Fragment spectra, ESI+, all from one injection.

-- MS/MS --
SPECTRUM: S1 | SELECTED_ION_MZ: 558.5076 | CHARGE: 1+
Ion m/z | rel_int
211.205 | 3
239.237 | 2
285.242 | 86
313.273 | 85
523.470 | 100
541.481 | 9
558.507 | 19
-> DG 14:0_16:0, C33H64O5, [M+NH4]+; diacylglycerol by its class-specific fragments. Branching and the place of the chain on the backbone are not determined. RT = 436 s.
Peak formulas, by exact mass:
  285.242 C17H33O3+
  313.273 C19H37O3+
  523.470 C33H63O4+ (H2O + NH3 lost)
  541.481 C33H65O5+ (NH3 lost)
  558.507 C33H68NO5+ (precursor)

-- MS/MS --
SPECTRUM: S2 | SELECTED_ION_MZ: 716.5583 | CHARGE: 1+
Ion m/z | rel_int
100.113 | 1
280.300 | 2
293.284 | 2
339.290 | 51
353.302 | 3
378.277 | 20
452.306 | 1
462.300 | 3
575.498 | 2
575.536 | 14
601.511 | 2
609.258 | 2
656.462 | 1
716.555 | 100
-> Ion C40H79NO7P+, likely [M+H]+ of C40H78NO7P; structure open. Class: Glycerophospholipids. Confidence 0.98. RT = 437 s.
Peak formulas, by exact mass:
  293.284 C20H37O+
  339.290 C21H39O3+
  462.300 C23H45NO6P+
  716.555 C40H79NO7P+ (precursor)

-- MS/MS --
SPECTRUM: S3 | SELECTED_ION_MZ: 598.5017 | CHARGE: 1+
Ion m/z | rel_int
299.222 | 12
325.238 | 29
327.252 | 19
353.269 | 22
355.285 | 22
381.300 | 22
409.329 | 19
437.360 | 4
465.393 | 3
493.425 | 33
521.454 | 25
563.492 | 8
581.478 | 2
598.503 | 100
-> Ion formula C35H68NO6+; adduct and structure open. Class: Glycerolipids. Confidence 0.95. RT = 439 s.
Peak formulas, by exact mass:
  299.222 C17H31O4+
  325.238 C19H33O4+
  327.252 C19H35O4+
  353.269 C21H37O4+
  355.285 C21H39O4+
  381.300 C23H41O4+
  409.329 C25H45O4+
  465.393 C29H53O4+
  493.425 C31H57O4+
  521.454 C33H61O4+ (C2H7NO2 lost)
  563.492 C35H65NO4+•
  581.478 C35H65O6+ (NH3 lost)
  598.503 C35H68NO6+ (precursor)

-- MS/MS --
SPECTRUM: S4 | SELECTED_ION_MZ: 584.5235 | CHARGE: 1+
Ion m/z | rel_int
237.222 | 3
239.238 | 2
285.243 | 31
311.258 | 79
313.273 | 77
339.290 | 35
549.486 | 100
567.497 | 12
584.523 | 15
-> [M+NH4]+ of DG 32:1, C35H66O5 (rule-based lipid annotation). RT = 441 s.
Peak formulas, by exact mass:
  285.243 C17H33O3+
  311.258 C19H35O3+
  313.273 C19H37O3+
  339.290 C21H39O3+
  549.486 C35H65O4+ (H2O + NH3 lost)
  567.497 C35H67O5+ (NH3 lost)
  584.523 C35H70NO5+ (precursor)

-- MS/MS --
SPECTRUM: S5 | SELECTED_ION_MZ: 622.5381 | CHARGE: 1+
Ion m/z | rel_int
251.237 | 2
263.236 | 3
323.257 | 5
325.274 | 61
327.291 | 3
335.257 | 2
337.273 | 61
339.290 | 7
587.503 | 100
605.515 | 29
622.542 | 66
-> Level 3: DG 17:1_18:2 | C38H68O5 | [M+NH4]+. Double-bond positions are not determined. RT = 441 s.
Peak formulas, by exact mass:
  323.257 C20H35O3+
  325.274 C20H37O3+
  337.273 C21H37O3+
  339.290 C21H39O3+
  587.503 C38H67O4+ (H2O + NH3 lost)
  605.515 C38H69O5+ (NH3 lost)
  622.542 C38H72NO5+ (precursor)

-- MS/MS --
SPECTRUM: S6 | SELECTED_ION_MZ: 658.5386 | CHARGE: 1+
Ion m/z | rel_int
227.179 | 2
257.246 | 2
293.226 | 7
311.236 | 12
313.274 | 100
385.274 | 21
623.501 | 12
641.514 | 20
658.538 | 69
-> [M+NH4]+ of DG 16:0_22:6, C41H68O5 (rule-based lipid annotation). Chain lengths come from the fragments; sn-positions and double-bond positions are open. RT = 441 s.
Peak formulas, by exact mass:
  293.226 C22H29+
  311.236 C22H31O+
  313.274 C19H37O3+
  385.274 C25H37O3+
  623.501 C41H67O4+ (H2O + NH3 lost)
  641.514 C41H69O5+ (NH3 lost)
  658.538 C41H72NO5+ (precursor)

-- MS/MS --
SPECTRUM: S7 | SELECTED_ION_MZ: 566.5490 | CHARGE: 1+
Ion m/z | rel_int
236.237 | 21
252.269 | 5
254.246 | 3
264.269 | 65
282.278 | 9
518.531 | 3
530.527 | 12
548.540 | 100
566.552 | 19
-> Cer 36:1;O2, C36H71NO3, [M+H]+; ceramide by its class-specific fragments. Sum composition; the individual chains are not resolved. RT = 443 s.
Peak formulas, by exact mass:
  236.237 C16H30N+
  252.269 C17H34N+
  264.269 C18H34N+
  282.278 C18H36NO+
  530.527 C36H68NO+ (2 H2O lost)
  548.540 C36H70NO2+ (H2O lost)
  566.552 C36H72NO3+ (precursor)

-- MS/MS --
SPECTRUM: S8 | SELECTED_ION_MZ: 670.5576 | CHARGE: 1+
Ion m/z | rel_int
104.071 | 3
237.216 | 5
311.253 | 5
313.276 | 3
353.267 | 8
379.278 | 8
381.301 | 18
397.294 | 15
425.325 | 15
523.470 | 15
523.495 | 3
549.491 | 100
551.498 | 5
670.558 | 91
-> Ion formula C39H76NO7+; adduct and structure open. Class: Glycerolipids. Confidence 0.90. RT = 444 s.
Peak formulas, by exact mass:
  353.267 C21H37O4+
  381.301 C23H41O4+
  397.294 C23H41O5+
  425.325 C25H45O5+
  523.470 C33H63O4+
  670.558 C39H76NO7+ (precursor)

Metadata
This injection: method: positive ion mode; run type: pooled QC
Data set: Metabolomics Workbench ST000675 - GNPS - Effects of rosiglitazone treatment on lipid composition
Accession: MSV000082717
